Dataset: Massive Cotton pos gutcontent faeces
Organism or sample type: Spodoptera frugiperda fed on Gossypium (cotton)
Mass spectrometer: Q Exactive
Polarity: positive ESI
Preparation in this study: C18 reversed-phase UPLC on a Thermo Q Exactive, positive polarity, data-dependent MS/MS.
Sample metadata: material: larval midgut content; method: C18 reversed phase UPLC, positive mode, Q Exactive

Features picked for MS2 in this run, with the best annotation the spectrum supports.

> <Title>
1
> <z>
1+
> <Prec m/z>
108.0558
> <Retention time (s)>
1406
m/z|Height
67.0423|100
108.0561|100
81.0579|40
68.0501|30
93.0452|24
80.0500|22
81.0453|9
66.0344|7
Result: Composition C5H6N3+; not identified further.
Fragment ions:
  66.0344 = C4H4N+
  68.0501 = C4H6N+
  81.0453 = C4H5N2+
  108.0561 = precursor

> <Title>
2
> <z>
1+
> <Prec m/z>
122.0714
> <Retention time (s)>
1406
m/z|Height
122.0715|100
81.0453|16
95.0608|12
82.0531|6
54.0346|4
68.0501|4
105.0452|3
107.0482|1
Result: Composition C6H8N3+; not identified further.
Fragment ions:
  54.0346 = C3H4N+
  68.0501 = C4H6N+
  81.0453 = C4H5N2+
  95.0608 = C5H7N2+
  105.0452 = C6H5N2+
  122.0715 = precursor

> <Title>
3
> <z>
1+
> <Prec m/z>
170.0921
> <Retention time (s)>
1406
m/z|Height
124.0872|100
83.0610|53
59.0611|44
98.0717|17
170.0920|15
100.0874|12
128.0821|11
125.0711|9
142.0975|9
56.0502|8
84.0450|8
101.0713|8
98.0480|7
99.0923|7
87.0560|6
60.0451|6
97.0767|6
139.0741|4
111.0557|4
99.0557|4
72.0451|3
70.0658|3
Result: Composition C7H12N3O2+; not identified further.
Fragment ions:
  56.0502 = C3H6N+
  59.0611 = C2H7N2+
  60.0451 = C2H6NO+
  83.0610 = C4H7N2+
  84.0450 = C4H6NO+
  87.0560 = C3H7N2O+
  97.0767 = C5H9N2+
  98.0717 = C4H8N3+
  99.0923 = C5H11N2+
  100.0874 = C4H10N3+
  101.0713 = C4H9N2O+
  111.0557 = C5H7N2O+
  124.0872 = C6H10N3+
  125.0711 = C6H9N2O+
  128.0821 = C5H10N3O+
  142.0975 = C6H12N3O+
  170.0920 = precursor
